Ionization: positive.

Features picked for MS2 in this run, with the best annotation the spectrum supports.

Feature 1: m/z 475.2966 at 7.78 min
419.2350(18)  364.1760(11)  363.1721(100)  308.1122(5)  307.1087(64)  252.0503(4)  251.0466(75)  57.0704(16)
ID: C28H44O4P+; most likely C28H43O4P as [M+H]+. No structure assigned. Likely class: Organic phosphoric acids and derivatives.
Structure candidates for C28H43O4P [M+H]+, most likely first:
  bis(2,4-ditert-butylphenyl) hydrogen phosphate, CC(C)(C)c1ccc(OP(=O)(O)Oc2ccc(C(C)(C)C)cc2C(C)(C)C)c(C(C)(C)C)c1 (30%)
  bis(2,6-ditert-butylphenyl) hydrogen phosphate, CC(C)(C)c1cccc(C(C)(C)C)c1OP(=O)(O)Oc1c(C(C)(C)C)cccc1C(C)(C)C (7%)
  CC(C)(C)CC(C)(C)c1ccc(OP(=O)(O)Oc2ccc(C(C)(C)CC(C)(C)C)cc2)cc1 (4%)
  bis(3,5-ditert-butylphenyl) hydrogen phosphate, CC(C)(C)c1cc(OP(=O)(O)Oc2cc(C(C)(C)C)cc(C(C)(C)C)c2)cc(C(C)(C)C)c1 (3%)
  not listed (56%)
Peak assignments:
  57.0704 C4H9+
  251.0466 C12H12O4P+
  307.1087 C16H20O4P+
  363.1721 C20H28O4P+
  419.2350 C24H36O4P+

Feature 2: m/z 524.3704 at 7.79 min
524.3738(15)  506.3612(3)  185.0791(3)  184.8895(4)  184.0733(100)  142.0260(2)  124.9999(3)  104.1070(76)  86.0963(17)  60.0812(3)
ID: LPC 18:0, C26H54NO7P, [M+H]+; lysophosphatidylcholine by its class-specific fragments.
Peak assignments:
  86.0963 C5H12N+
  104.1070 C5H14NO+
  184.0733 C5H15NO4P+
  524.3738 C26H55NO7P+ precursor

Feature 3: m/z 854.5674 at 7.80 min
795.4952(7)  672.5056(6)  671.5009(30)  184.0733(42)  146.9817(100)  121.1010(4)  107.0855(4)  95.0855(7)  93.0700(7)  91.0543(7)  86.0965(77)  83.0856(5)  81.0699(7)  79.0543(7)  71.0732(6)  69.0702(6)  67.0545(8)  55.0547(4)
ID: C48H82NNaO8P+; most likely C48H82NO8P as [M+Na]+. No structure assigned. Likely class: Glycerophospholipids.
Peak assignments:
  67.0545 C5H7+
  69.0702 C5H9+
  79.0543 C6H7+
  81.0699 C6H9+
  83.0856 C6H11+
  86.0965 C5H12N+
  91.0543 C7H7+
  93.0700 C7H9+
  95.0855 C7H11+
  146.9817 C2H5NaO4P+
  795.4952 C45H73NaO8P+

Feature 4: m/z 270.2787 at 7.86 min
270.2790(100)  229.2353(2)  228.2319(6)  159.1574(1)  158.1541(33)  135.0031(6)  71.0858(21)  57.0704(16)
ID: Composition C17H36NO+; not identified further.
Peak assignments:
  57.0704 C4H9+
  71.0858 C5H11+
  158.1541 C9H20NO+
  228.2319 C14H30NO+
  270.2790 C17H36NO+ precursor

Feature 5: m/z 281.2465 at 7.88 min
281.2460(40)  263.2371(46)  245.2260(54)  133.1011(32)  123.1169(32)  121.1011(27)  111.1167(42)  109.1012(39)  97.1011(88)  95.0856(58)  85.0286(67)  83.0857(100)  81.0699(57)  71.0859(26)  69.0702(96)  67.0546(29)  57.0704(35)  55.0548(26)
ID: Composition C18H33O2+; not identified further. Likely class: Fatty Acyls.
Peak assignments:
  55.0548 C4H7+
  57.0704 C4H9+
  67.0546 C5H7+
  69.0702 C5H9+
  71.0859 C5H11+
  81.0699 C6H9+
  83.0857 C6H11+
  85.0286 C4H5O2+
  95.0856 C7H11+
  97.1011 C7H13+
  109.1012 C8H13+
  111.1167 C8H15+
  121.1011 C9H13+
  123.1169 C9H15+
  133.1011 C10H13+
  245.2260 C18H29+
  263.2371 C18H31O+
  281.2460 C18H33O2+ precursor

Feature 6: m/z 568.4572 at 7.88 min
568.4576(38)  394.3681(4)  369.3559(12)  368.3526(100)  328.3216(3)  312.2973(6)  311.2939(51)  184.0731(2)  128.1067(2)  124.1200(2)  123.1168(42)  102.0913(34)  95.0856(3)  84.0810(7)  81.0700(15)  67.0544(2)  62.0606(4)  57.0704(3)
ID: Composition C33H62NO6+; not identified further.
Peak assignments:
  62.0606 C2H8NO+
  81.0700 C6H9+
  84.0810 C5H10N+
  102.0913 C5H12NO+
  123.1168 C9H15+
  311.2939 C20H39O2+
  368.3526 C23H46NO2+
  568.4576 C33H62NO6+ precursor

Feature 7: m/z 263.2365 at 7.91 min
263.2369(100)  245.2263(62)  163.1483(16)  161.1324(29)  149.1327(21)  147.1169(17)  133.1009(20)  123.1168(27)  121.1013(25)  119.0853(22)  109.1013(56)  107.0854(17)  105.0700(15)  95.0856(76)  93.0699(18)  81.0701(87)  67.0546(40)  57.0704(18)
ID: Composition C18H31O+; not identified further.
Peak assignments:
  57.0704 C4H9+
  67.0546 C5H7+
  81.0701 C6H9+
  93.0699 C7H9+
  95.0856 C7H11+
  105.0700 C8H9+
  107.0854 C8H11+
  109.1013 C8H13+
  119.0853 C9H11+
  121.1013 C9H13+
  123.1168 C9H15+
  133.1009 C10H13+
  147.1169 C11H15+
  149.1327 C11H17+
  161.1324 C12H17+
  163.1483 C12H19+
  245.2263 C18H29+
  263.2369 C18H31O+ precursor

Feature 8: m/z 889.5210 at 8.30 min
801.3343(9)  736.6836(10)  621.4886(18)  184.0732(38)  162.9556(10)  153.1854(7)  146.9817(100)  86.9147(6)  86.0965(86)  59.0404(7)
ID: Unassigned.

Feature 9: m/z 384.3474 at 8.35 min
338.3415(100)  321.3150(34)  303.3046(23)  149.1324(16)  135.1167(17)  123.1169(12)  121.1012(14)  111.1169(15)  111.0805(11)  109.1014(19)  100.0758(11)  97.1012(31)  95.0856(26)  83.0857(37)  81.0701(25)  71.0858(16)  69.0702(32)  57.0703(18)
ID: C23H46NO3+; most likely C23H45NO3 as [M+H]+. No structure assigned.
Peak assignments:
  57.0703 C4H9+
  69.0702 C5H9+
  71.0858 C5H11+
  81.0701 C6H9+
  83.0857 C6H11+
  95.0856 C7H11+
  97.1012 C7H13+
  100.0758 C5H10NO+
  109.1014 C8H13+
  111.0805 C7H11O+
  111.1169 C8H15+
  121.1012 C9H13+
  123.1169 C9H15+
  135.1167 C10H15+
  149.1324 C11H17+
  303.3046 C22H39+
  321.3150 C22H41O+
  338.3415 C22H44NO+

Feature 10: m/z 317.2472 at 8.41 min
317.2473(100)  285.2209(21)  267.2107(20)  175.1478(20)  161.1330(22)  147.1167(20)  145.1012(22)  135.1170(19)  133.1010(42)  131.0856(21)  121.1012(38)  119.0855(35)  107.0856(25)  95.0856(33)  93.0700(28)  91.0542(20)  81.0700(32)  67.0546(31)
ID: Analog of FA 20:5 ethyl ester; mass difference -14.0157, -CH2. (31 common, 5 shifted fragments) That gives C21H32O2 ([M+H]+). Reads as one CH2 fewer (demethylated form or lower homolog). The link is tentative.
Peak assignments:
  67.0546 C5H7+
  81.0700 C6H9+
  91.0542 C7H7+
  93.0700 C7H9+
  95.0856 C7H11+
  107.0856 C8H11+
  119.0855 C9H11+
  121.1012 C9H13+
  131.0856 C10H11+
  133.1010 C10H13+
  135.1170 C10H15+
  145.1012 C11H13+
  147.1167 C11H15+
  161.1330 C12H17+
  175.1478 C13H19+
  267.2107 C20H27+
  285.2209 C20H29O+
  317.2473 C21H33O2+ precursor

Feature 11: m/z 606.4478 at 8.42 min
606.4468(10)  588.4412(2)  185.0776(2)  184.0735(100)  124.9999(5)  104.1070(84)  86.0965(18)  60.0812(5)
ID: Fragments are those of a lysophosphatidylcholine. Mass fits LPC 24:1, C32H64NO7P, as [M+H]+.
Peak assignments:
  60.0812 C3H10N+
  86.0965 C5H12N+
  104.1070 C5H14NO+
  124.9999 C2H6O4P+
  184.0735 C5H15NO4P+
  606.4468 C32H65NO7P+ precursor

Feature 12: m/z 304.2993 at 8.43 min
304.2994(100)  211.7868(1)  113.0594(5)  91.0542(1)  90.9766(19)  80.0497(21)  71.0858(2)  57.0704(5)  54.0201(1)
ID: Cetylpyridinium, CCCCCCCCCCCCCCCC[n+]1ccccc1 or a close isomer (C21H38N, [M]+). Likely class: Pyridines and derivatives.
Structure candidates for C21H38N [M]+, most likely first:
  Cetylpyridinium, CCCCCCCCCCCCCCCC[n+]1ccccc1 (93%)
  not listed (7%)
Peak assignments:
  57.0704 C4H9+
  71.0858 C5H11+
  80.0497 C5H6N+
  91.0542 C7H7+
  304.2994 C21H38N+ precursor

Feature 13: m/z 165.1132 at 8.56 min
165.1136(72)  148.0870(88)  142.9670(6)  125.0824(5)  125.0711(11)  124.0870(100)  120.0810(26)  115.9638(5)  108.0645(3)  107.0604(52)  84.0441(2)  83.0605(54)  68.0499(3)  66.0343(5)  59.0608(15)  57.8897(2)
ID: Composition C8H13N4+; not identified further.
Peak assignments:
  59.0608 C2H7N2+
  66.0343 C4H4N+
  83.0605 C4H7N2+
  107.0604 C6H7N2+
  124.0870 C6H10N3+
  125.0824 C5H9N4+
  148.0870 C8H10N3+
  165.1136 C8H13N4+ precursor

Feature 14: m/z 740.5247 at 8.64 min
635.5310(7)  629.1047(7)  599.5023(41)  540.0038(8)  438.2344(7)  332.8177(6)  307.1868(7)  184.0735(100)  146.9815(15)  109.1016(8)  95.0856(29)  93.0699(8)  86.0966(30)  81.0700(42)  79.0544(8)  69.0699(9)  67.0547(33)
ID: Composition C41H75NO8P+; not identified further. Likely class: Glycerophospholipids.
Peak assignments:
  67.0547 C5H7+
  69.0699 C5H9+
  79.0544 C6H7+
  81.0700 C6H9+
  86.0966 C5H12N+
  93.0699 C7H9+
  95.0856 C7H11+
  109.1016 C8H13+
  184.0735 C5H15NO4P+
  599.5023 C39H67O4+

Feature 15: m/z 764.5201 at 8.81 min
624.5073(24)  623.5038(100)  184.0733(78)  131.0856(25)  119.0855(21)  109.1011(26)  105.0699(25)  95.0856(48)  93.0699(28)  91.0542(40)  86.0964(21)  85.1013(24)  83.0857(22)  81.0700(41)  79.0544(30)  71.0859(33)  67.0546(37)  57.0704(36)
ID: Composition C43H75NO8P+; not identified further. Likely class: Glycerophospholipids.
Peak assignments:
  57.0704 C4H9+
  67.0546 C5H7+
  71.0859 C5H11+
  79.0544 C6H7+
  81.0700 C6H9+
  83.0857 C6H11+
  85.1013 C6H13+
  86.0964 C5H12N+
  91.0542 C7H7+
  93.0699 C7H9+
  95.0856 C7H11+
  105.0699 C8H9+
  109.1011 C8H13+
  119.0855 C9H11+
  131.0856 C10H11+
  184.0733 C5H15NO4P+
  623.5038 C41H67O4+

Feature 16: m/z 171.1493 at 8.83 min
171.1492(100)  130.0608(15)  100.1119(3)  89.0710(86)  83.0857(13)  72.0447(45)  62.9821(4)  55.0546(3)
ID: C9H19N2O+; most likely C9H18N2O as [M+H]+. No structure assigned.
Peak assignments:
  72.0447 C3H6NO+
  83.0857 C6H11+
  89.0710 C3H9N2O+
  171.1492 C9H19N2O+ precursor

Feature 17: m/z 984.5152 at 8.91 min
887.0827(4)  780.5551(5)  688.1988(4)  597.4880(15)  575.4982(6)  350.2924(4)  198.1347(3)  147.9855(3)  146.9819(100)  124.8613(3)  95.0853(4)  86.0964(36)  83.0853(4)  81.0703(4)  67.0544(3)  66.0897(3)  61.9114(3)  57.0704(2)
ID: Unknown.

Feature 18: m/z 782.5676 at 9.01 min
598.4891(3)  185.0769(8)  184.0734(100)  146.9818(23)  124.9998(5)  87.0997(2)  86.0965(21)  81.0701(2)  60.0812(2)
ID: Composition C42H82NNaO8P+; not identified further. Likely class: Glycerophospholipids.
Peak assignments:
  86.0965 C5H12N+
  146.9818 C2H5NaO4P+

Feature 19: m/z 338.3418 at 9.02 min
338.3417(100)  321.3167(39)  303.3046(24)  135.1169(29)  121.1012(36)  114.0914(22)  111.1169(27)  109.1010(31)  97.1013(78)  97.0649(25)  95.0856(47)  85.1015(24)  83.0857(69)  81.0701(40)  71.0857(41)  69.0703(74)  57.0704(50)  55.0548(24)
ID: Lipid FA 22:1 amide (C22H43NO, [M+H]+), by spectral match.
Peak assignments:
  55.0548 C4H7+
  57.0704 C4H9+
  69.0703 C5H9+
  71.0857 C5H11+
  81.0701 C6H9+
  83.0857 C6H11+
  85.1015 C6H13+
  95.0856 C7H11+
  97.0649 C6H9O+
  97.1013 C7H13+
  109.1010 C8H13+
  111.1169 C8H15+
  114.0914 C6H12NO+
  121.1012 C9H13+
  135.1169 C10H15+
  303.3046 C22H39+
  338.3417 C22H44NO+ precursor

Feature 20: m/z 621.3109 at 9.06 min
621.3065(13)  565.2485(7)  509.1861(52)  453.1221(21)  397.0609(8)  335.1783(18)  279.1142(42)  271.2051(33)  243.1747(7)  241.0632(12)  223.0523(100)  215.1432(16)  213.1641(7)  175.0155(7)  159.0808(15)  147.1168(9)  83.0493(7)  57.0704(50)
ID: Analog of Bis (2,4-di-tert-butylphenyl) pentaerythritol diphosphite (CC(C)(C)c1ccc(OP2OCC3(CO2)COP(Oc2ccc(C(C)(C)C)cc2C(C)(C)C)OC3)c(C(C)(C)C)c1); mass difference +15.9949, +O. 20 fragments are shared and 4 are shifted. That gives C33H50O7P2 ([M+H]+). The formula is firmer than the structure.
Peak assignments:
  57.0704 C4H9+
  83.0493 C5H7O+
  147.1168 C11H15+
  159.0808 C11H11O+
  175.0155 C6H8O4P+
  213.1641 C16H21+
  215.1432 C15H19O+
  223.0523 C11H12O3P+
  241.0632 C11H14O4P+
  243.1747 C17H23O+
  271.2051 C19H27O+
  279.1142 C15H20O3P+
  453.1221 C21H27O7P2+
  509.1861 C25H35O7P2+
  621.3065 C33H51O7P2+ precursor

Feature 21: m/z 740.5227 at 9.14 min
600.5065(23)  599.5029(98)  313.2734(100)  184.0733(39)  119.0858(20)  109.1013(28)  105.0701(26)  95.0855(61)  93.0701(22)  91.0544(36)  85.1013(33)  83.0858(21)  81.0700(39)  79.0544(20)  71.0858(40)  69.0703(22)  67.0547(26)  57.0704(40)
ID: Composition C41H75NO8P+; not identified further. Likely class: Glycerophospholipids.
Peak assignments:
  57.0704 C4H9+
  67.0547 C5H7+
  69.0703 C5H9+
  71.0858 C5H11+
  79.0544 C6H7+
  81.0700 C6H9+
  83.0858 C6H11+
  85.1013 C6H13+
  91.0544 C7H7+
  93.0701 C7H9+
  95.0855 C7H11+
  105.0701 C8H9+
  109.1013 C8H13+
  119.0858 C9H11+
  184.0733 C5H15NO4P+
  313.2734 C19H37O3+
  599.5029 C39H67O4+

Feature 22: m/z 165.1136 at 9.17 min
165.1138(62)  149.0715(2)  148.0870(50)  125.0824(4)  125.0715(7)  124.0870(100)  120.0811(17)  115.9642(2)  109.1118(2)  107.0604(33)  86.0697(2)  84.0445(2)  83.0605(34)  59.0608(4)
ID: Composition C8H13N4+; not identified further.
Peak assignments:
  59.0608 C2H7N2+
  83.0605 C4H7N2+
  107.0604 C6H7N2+
  124.0870 C6H10N3+
  125.0824 C5H9N4+
  148.0870 C8H10N3+
  165.1138 C8H13N4+ precursor

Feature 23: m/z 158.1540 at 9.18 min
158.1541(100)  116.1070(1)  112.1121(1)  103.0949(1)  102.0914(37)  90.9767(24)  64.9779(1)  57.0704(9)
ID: C9H20NO+; most likely C9H19NO as [M+H]+. No structure assigned.
Peak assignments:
  57.0704 C4H9+
  102.0914 C5H12NO+
  158.1541 C9H20NO+ precursor

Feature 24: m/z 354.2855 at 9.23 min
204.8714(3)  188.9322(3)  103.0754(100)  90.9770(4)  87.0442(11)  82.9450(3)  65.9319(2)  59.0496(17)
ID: C17H40NO6+; most likely C17H36O6 as [M+NH4]+. No structure assigned. Likely class: Organooxygen compounds.
Structure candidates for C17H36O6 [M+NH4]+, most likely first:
  CCCCOCCOCCOCOCCOCCOCCCC (24%)
  not listed (76%)
Peak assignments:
  59.0496 C3H7O+
  87.0442 C4H7O2+
  103.0754 C5H11O2+

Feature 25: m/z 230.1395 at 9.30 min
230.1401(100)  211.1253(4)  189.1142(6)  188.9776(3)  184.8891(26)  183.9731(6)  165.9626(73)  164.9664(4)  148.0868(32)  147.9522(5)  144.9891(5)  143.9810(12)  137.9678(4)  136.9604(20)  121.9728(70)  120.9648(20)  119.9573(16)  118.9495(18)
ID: Not annotated.

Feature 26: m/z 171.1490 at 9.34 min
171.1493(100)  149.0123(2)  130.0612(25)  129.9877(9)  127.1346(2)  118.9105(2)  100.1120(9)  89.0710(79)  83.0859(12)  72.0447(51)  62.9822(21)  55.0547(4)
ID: C9H19N2O+; most likely C9H18N2O as [M+H]+. No structure assigned.
Peak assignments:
  55.0547 C4H7+
  72.0447 C3H6NO+
  83.0859 C6H11+
  89.0710 C3H9N2O+
  100.1120 C6H14N+
  171.1493 C9H19N2O+ precursor

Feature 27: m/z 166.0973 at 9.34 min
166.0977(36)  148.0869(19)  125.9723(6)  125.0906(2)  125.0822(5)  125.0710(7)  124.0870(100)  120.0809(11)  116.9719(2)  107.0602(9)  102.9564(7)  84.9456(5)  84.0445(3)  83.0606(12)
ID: C8H12N3O+; most likely C8H11N3O as [M+H]+. No structure assigned.
Peak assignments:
  83.0606 C4H7N2+
  107.0602 C6H7N2+
  124.0870 C6H10N3+
  125.0710 C6H9N2O+
  148.0869 C8H10N3+
  166.0977 C8H12N3O+ precursor

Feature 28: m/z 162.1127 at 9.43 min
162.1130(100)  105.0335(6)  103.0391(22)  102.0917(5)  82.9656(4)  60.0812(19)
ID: Composition C7H16NO3+; not identified further.
Peak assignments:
  60.0812 C3H10N+
  102.0917 C5H12NO+
  103.0391 C4H7O3+
  162.1130 C7H16NO3+ precursor
